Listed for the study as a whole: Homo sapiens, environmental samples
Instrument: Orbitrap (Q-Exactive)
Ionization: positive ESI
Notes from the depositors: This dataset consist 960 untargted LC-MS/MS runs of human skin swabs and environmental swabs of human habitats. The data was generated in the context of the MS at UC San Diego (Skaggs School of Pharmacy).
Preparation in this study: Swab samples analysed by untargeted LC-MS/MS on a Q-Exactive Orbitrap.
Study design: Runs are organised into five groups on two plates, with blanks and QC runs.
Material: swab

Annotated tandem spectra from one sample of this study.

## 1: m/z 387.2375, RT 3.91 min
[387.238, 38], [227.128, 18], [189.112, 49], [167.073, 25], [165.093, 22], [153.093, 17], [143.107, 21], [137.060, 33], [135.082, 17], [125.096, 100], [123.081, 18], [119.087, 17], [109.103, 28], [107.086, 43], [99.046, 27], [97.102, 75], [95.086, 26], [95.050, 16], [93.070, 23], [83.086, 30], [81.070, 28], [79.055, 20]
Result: Composition C20H35O7+; not identified further.
Assigned peaks: m/z 79.055 C6H7+; m/z 81.070 C6H9+; m/z 83.086 C6H11+; m/z 93.070 C7H9+; m/z 95.050 C6H7O+; m/z 95.086 C7H11+; m/z 97.102 C7H13+; m/z 107.086 C8H11+; m/z 137.060 C8H9O2+; m/z 143.107 C8H15O2+; m/z 189.112 C9H17O4+; m/z 227.128 C12H19O4+; m/z 387.238 C20H35O7+ (precursor)

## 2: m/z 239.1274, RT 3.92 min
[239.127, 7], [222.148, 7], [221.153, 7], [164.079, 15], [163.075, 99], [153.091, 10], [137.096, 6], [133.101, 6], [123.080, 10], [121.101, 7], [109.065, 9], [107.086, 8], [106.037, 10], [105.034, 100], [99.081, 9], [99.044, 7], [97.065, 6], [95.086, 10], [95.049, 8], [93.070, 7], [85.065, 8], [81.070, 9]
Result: Likely formula C13H18O4 ([M+H]+, ion C13H19O4+). Class: Benzene and substituted derivatives.
Assigned peaks: m/z 81.070 C6H9+; m/z 85.065 C5H9O+; m/z 93.070 C7H9+; m/z 95.049 C6H7O+; m/z 95.086 C7H11+; m/z 97.065 C6H9O+; m/z 99.044 C5H7O2+; m/z 99.081 C6H11O+; m/z 105.034 C7H5O+; m/z 107.086 C8H11+; m/z 109.065 C7H9O+; m/z 121.101 C9H13+; m/z 133.101 C10H13+; m/z 137.096 C9H13O+; m/z 153.091 C9H13O2+; m/z 163.075 C10H11O2+; m/z 239.127 C13H19O4+ (precursor)
Possible structures for C13H18O4 [M+H]+ (probability): 1-(2-hydroxypropoxy)propan-2-yl benzoate, CC(O)COCC(C)OC(=O)c1ccccc1, p=0.07; 2-(2-hydroxypropoxy)propyl benzoate, CC(O)COC(C)COC(=O)c1ccccc1, p=0.03; none of these, p=0.90

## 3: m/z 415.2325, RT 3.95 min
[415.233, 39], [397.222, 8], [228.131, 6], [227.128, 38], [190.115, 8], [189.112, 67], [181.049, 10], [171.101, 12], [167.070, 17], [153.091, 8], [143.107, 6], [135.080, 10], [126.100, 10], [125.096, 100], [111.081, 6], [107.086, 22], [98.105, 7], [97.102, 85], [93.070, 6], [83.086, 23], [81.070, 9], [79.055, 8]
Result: Composition C21H35O8+; not identified further.
Assigned peaks: m/z 79.055 C6H7+; m/z 81.070 C6H9+; m/z 83.086 C6H11+; m/z 93.070 C7H9+; m/z 97.102 C7H13+; m/z 107.086 C8H11+; m/z 111.081 C7H11O+; m/z 143.107 C8H15O2+; m/z 153.091 C9H13O2+; m/z 167.070 C9H11O3+; m/z 171.101 C9H15O3+; m/z 181.049 C9H9O4+; m/z 189.112 C9H17O4+; m/z 227.128 C12H19O4+; m/z 397.222 C21H33O7+; m/z 415.233 C21H35O8+ (precursor)

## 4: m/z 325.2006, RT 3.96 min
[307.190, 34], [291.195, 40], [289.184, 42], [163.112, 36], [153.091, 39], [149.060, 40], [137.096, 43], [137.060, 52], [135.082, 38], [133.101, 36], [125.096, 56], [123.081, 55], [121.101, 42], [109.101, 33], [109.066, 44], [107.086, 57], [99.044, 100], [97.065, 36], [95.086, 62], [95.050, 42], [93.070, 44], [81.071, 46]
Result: Likely formula C18H28O5 ([M+H]+, ion C18H29O5+).
Assigned peaks: m/z 81.071 C6H9+; m/z 93.070 C7H9+; m/z 95.050 C6H7O+; m/z 95.086 C7H11+; m/z 97.065 C6H9O+; m/z 99.044 C5H7O2+; m/z 107.086 C8H11+; m/z 109.101 C8H13+; m/z 121.101 C9H13+; m/z 133.101 C10H13+; m/z 137.060 C8H9O2+; m/z 137.096 C9H13O+; m/z 149.060 C9H9O2+; m/z 153.091 C9H13O2+; m/z 163.112 C11H15O+; m/z 307.190 C18H27O4+
Possible structures for C18H28O5 [M+H]+ (probability): Hymeglusin, CC(=CC(=O)O)C=C(C)CC(C)CCCCC1OC(=O)C1CO, p=0.09; CC12CC3OCCCC3OC1CC1OC3CCCOC3CC1O2, p=0.05; none of these, p=0.86

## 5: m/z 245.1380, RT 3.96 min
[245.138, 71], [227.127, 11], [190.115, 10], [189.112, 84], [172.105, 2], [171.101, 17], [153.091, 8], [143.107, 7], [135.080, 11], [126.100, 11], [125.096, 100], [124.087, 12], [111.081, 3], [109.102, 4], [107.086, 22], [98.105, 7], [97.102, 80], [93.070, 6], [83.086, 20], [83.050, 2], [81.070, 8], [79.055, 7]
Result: Level 3: related to the [M+H]+ ion of Diethyl 2-methyl-3-oxosuccinate, CCOC(=O)C(=O)C(C)C(=O)OCC, with +C3H6 (+42.0470 Da). That gives C12H20O5 ([M+H]+). The link is tentative.
Assigned peaks: m/z 79.055 C6H7+; m/z 81.070 C6H9+; m/z 83.086 C6H11+; m/z 93.070 C7H9+; m/z 97.102 C7H13+; m/z 107.086 C8H11+; m/z 109.102 C8H13+; m/z 111.081 C7H11O+; m/z 153.091 C9H13O2+; m/z 171.101 C9H15O3+; m/z 189.112 C9H17O4+; m/z 245.138 C12H21O5+ (precursor)

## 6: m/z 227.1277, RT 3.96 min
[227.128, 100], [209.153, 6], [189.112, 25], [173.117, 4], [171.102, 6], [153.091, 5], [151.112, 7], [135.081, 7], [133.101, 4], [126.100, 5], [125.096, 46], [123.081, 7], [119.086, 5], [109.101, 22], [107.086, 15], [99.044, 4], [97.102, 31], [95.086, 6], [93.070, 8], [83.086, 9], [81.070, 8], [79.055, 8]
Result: Composition C12H19O4+; not identified further. May be an in-source fragment.
Assigned peaks: m/z 79.055 C6H7+; m/z 81.070 C6H9+; m/z 83.086 C6H11+; m/z 93.070 C7H9+; m/z 95.086 C7H11+; m/z 97.102 C7H13+; m/z 99.044 C5H7O2+; m/z 107.086 C8H11+; m/z 109.101 C8H13+; m/z 119.086 C9H11+; m/z 133.101 C10H13+; m/z 151.112 C10H15O+; m/z 153.091 C9H13O2+; m/z 171.102 C9H15O3+; m/z 173.117 C9H17O3+; m/z 189.112 C9H17O4+; m/z 227.128 C12H19O4+ (precursor)

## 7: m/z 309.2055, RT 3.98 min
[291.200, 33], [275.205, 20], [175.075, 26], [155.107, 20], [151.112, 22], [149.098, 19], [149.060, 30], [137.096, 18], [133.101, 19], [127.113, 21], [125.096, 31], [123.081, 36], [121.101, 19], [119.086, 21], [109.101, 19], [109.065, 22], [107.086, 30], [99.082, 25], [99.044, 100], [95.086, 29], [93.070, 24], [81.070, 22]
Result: Composition C18H29O4+; not identified further.
Assigned peaks: m/z 81.070 C6H9+; m/z 93.070 C7H9+; m/z 95.086 C7H11+; m/z 99.044 C5H7O2+; m/z 107.086 C8H11+; m/z 109.065 C7H9O+; m/z 109.101 C8H13+; m/z 119.086 C9H11+; m/z 121.101 C9H13+; m/z 133.101 C10H13+; m/z 137.096 C9H13O+; m/z 149.060 C9H9O2+; m/z 151.112 C10H15O+; m/z 155.107 C9H15O2+

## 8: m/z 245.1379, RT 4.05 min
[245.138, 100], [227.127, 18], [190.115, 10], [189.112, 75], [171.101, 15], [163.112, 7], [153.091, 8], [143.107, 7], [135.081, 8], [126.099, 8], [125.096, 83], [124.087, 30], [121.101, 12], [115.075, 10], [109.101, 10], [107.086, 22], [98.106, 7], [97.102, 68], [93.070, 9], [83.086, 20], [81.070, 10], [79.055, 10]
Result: Composition C12H21O5+; not identified further.
Assigned peaks: m/z 79.055 C6H7+; m/z 81.070 C6H9+; m/z 83.086 C6H11+; m/z 93.070 C7H9+; m/z 97.102 C7H13+; m/z 107.086 C8H11+; m/z 109.101 C8H13+; m/z 115.075 C6H11O2+; m/z 121.101 C9H13+; m/z 143.107 C8H15O2+; m/z 153.091 C9H13O2+; m/z 163.112 C11H15O+; m/z 171.101 C9H15O3+; m/z 189.112 C9H17O4+; m/z 227.127 C12H19O4+; m/z 245.138 C12H21O5+ (precursor)

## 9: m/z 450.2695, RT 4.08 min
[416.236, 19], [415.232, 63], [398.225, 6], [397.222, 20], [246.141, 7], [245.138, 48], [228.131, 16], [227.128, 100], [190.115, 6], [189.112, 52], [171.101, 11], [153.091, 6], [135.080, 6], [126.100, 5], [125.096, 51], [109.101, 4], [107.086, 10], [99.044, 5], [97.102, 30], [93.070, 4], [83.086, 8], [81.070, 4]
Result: Tentative composition C21H40NO9+.
Assigned peaks: m/z 81.070 C6H9+; m/z 83.086 C6H11+; m/z 93.070 C7H9+; m/z 97.102 C7H13+; m/z 99.044 C5H7O2+; m/z 107.086 C8H11+; m/z 109.101 C8H13+; m/z 153.091 C9H13O2+; m/z 171.101 C9H15O3+; m/z 189.112 C9H17O4+; m/z 227.128 C12H19O4+; m/z 245.138 C12H21O5+; m/z 397.222 C21H33O7+; m/z 415.232 C21H35O8+

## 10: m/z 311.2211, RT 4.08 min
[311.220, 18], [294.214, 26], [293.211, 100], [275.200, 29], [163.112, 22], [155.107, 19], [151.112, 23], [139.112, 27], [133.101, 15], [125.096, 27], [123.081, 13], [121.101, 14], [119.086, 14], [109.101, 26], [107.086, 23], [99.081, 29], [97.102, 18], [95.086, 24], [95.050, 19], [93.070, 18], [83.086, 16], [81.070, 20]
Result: Composition C18H31O4+; not identified further.
Assigned peaks: m/z 81.070 C6H9+; m/z 83.086 C6H11+; m/z 93.070 C7H9+; m/z 95.050 C6H7O+; m/z 95.086 C7H11+; m/z 97.102 C7H13+; m/z 99.081 C6H11O+; m/z 107.086 C8H11+; m/z 109.101 C8H13+; m/z 119.086 C9H11+; m/z 121.101 C9H13+; m/z 133.101 C10H13+; m/z 139.112 C9H15O+; m/z 151.112 C10H15O+; m/z 155.107 C9H15O2+; m/z 163.112 C11H15O+; m/z 275.200 C18H27O2+; m/z 293.211 C18H29O3+; m/z 311.220 C18H31O4+ (precursor)

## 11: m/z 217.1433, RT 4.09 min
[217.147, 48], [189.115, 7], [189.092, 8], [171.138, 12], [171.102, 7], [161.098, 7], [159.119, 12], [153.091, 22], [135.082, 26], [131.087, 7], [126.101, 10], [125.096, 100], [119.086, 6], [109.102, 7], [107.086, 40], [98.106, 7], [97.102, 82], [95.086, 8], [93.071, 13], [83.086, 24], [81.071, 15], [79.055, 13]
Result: Composition C11H21O4+; not identified further.
Assigned peaks: m/z 79.055 C6H7+; m/z 81.071 C6H9+; m/z 83.086 C6H11+; m/z 95.086 C7H11+; m/z 97.102 C7H13+; m/z 107.086 C8H11+; m/z 109.102 C8H13+; m/z 119.086 C9H11+; m/z 153.091 C9H13O2+; m/z 171.102 C9H15O3+; m/z 171.138 C10H19O2+

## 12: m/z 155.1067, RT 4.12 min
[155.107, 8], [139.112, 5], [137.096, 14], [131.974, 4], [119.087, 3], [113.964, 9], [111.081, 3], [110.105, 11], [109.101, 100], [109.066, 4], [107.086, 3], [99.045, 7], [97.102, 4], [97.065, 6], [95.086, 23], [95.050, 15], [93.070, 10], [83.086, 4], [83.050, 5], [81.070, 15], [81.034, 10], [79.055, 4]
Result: Composition C9H15O2+; not identified further. Co-elutes with 10, which gives this ion as a fragment: possibly formed in the source.
Assigned peaks: m/z 81.034 C5H5O+; m/z 81.070 C6H9+; m/z 83.050 C5H7O+; m/z 93.070 C7H9+; m/z 95.050 C6H7O+; m/z 95.086 C7H11+; m/z 97.065 C6H9O+; m/z 97.102 C7H13+; m/z 99.045 C5H7O2+; m/z 109.101 C8H13+; m/z 137.096 C9H13O+; m/z 155.107 C9H15O2+ (precursor)

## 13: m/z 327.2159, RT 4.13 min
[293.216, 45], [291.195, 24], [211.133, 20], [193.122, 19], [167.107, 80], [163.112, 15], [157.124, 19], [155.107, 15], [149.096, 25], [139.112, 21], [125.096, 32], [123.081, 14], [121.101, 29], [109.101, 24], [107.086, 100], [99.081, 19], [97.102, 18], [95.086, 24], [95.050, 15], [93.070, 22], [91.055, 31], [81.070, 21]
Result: Likely formula C18H30O5 ([M+H]+, ion C18H31O5+).
Assigned peaks: m/z 81.070 C6H9+; m/z 91.055 C7H7+; m/z 93.070 C7H9+; m/z 95.050 C6H7O+; m/z 95.086 C7H11+; m/z 97.102 C7H13+; m/z 99.081 C6H11O+; m/z 107.086 C8H11+; m/z 109.101 C8H13+; m/z 121.101 C9H13+; m/z 139.112 C9H15O+; m/z 149.096 C10H13O+; m/z 155.107 C9H15O2+; m/z 163.112 C11H15O+; m/z 167.107 C10H15O2+; m/z 193.122 C12H17O2+; m/z 211.133 C12H19O3+; m/z 291.195 C18H27O3+

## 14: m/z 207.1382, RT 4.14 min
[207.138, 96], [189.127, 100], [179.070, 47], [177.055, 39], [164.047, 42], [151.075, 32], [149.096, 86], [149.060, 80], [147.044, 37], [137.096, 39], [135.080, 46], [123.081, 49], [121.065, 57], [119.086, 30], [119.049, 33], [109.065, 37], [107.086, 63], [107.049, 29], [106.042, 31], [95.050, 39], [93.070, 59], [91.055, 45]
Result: Composition C13H19O2+; not identified further.
Assigned peaks: m/z 91.055 C7H7+; m/z 93.070 C7H9+; m/z 95.050 C6H7O+; m/z 106.042 C7H6O+•; m/z 107.049 C7H7O+; m/z 107.086 C8H11+; m/z 109.065 C7H9O+; m/z 119.049 C8H7O+; m/z 119.086 C9H11+; m/z 121.065 C8H9O+; m/z 137.096 C9H13O+; m/z 149.060 C9H9O2+; m/z 149.096 C10H13O+; m/z 151.075 C9H11O2+; m/z 189.127 C13H17O+; m/z 207.138 C13H19O2+ (precursor)

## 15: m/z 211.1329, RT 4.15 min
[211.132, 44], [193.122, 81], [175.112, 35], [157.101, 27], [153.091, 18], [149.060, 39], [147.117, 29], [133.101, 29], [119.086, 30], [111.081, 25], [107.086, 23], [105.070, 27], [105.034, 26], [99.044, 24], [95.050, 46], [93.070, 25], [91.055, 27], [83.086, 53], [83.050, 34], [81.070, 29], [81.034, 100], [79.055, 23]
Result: Composition C12H19O3+; not identified further.
Assigned peaks: m/z 79.055 C6H7+; m/z 81.034 C5H5O+; m/z 81.070 C6H9+; m/z 83.050 C5H7O+; m/z 83.086 C6H11+; m/z 91.055 C7H7+; m/z 93.070 C7H9+; m/z 95.050 C6H7O+; m/z 99.044 C5H7O2+; m/z 105.034 C7H5O+; m/z 105.070 C8H9+; m/z 107.086 C8H11+; m/z 111.081 C7H11O+; m/z 119.086 C9H11+; m/z 133.101 C10H13+; m/z 147.117 C11H15+; m/z 149.060 C9H9O2+; m/z 153.091 C9H13O2+; m/z 157.101 C12H13+; m/z 175.112 C12H15O+; m/z 193.122 C12H17O2+; m/z 211.132 C12H19O3+ (precursor)

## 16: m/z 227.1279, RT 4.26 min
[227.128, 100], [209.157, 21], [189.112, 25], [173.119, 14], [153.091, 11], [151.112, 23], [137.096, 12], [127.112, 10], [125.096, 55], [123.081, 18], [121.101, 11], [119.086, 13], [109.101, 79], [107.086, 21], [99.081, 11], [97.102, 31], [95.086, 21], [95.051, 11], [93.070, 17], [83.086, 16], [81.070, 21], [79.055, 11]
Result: Composition C12H19O4+; not identified further.
Assigned peaks: m/z 79.055 C6H7+; m/z 81.070 C6H9+; m/z 83.086 C6H11+; m/z 93.070 C7H9+; m/z 95.086 C7H11+; m/z 97.102 C7H13+; m/z 99.081 C6H11O+; m/z 107.086 C8H11+; m/z 109.101 C8H13+; m/z 119.086 C9H11+; m/z 121.101 C9H13+; m/z 127.112 C8H15O+; m/z 137.096 C9H13O+; m/z 151.112 C10H15O+; m/z 153.091 C9H13O2+; m/z 189.112 C9H17O4+; m/z 227.128 C12H19O4+ (precursor)

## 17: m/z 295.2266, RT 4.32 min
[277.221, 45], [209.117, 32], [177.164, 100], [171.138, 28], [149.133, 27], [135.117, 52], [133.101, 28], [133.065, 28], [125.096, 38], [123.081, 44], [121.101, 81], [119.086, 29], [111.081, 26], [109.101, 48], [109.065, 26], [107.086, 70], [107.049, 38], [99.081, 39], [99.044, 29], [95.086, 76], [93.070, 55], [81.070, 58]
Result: Composition C18H31O3+; not identified further.
Assigned peaks: m/z 81.070 C6H9+; m/z 93.070 C7H9+; m/z 95.086 C7H11+; m/z 99.044 C5H7O2+; m/z 99.081 C6H11O+; m/z 107.049 C7H7O+; m/z 107.086 C8H11+; m/z 109.065 C7H9O+; m/z 109.101 C8H13+; m/z 111.081 C7H11O+; m/z 119.086 C9H11+; m/z 121.101 C9H13+; m/z 133.065 C9H9O+; m/z 133.101 C10H13+; m/z 135.117 C10H15+; m/z 149.133 C11H17+; m/z 171.138 C10H19O2+; m/z 177.164 C13H21+; m/z 209.117 C12H17O3+

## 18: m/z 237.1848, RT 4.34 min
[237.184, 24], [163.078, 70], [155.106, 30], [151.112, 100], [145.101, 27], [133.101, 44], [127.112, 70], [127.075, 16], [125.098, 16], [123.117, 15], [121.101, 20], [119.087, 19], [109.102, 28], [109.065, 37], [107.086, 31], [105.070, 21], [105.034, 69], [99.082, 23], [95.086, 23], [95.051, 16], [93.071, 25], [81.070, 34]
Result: Likely formula C15H24O2 ([M+H]+, ion C15H25O2+).
Assigned peaks: m/z 81.070 C6H9+; m/z 95.086 C7H11+; m/z 105.034 C7H5O+; m/z 105.070 C8H9+; m/z 107.086 C8H11+; m/z 109.065 C7H9O+; m/z 109.102 C8H13+; m/z 121.101 C9H13+; m/z 123.117 C9H15+; m/z 127.075 C7H11O2+; m/z 127.112 C8H15O+; m/z 133.101 C10H13+; m/z 151.112 C10H15O+; m/z 155.106 C9H15O2+; m/z 237.184 C15H25O2+ (precursor)

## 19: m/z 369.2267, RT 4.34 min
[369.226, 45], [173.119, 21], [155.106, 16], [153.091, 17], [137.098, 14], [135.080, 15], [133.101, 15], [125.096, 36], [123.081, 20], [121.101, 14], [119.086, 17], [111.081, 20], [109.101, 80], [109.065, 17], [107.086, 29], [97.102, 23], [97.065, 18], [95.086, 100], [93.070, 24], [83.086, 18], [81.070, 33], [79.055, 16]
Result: Composition C20H33O6+; not identified further. This ion alone may not settle the call.
Assigned peaks: m/z 79.055 C6H7+; m/z 81.070 C6H9+; m/z 83.086 C6H11+; m/z 93.070 C7H9+; m/z 95.086 C7H11+; m/z 97.065 C6H9O+; m/z 97.102 C7H13+; m/z 107.086 C8H11+; m/z 109.065 C7H9O+; m/z 109.101 C8H13+; m/z 111.081 C7H11O+; m/z 119.086 C9H11+; m/z 121.101 C9H13+; m/z 133.101 C10H13+; m/z 153.091 C9H13O2+; m/z 155.106 C9H15O2+; m/z 369.226 C20H33O6+ (precursor)

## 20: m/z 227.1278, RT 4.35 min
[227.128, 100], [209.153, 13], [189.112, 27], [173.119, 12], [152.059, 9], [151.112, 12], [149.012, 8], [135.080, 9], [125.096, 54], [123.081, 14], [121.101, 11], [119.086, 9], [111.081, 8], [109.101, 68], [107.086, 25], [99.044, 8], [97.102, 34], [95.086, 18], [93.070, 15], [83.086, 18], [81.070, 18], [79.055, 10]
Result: Composition C12H19O4+; not identified further.
Assigned peaks: m/z 79.055 C6H7+; m/z 81.070 C6H9+; m/z 83.086 C6H11+; m/z 93.070 C7H9+; m/z 95.086 C7H11+; m/z 97.102 C7H13+; m/z 99.044 C5H7O2+; m/z 107.086 C8H11+; m/z 109.101 C8H13+; m/z 111.081 C7H11O+; m/z 119.086 C9H11+; m/z 121.101 C9H13+; m/z 151.112 C10H15O+; m/z 189.112 C9H17O4+; m/z 227.128 C12H19O4+ (precursor)
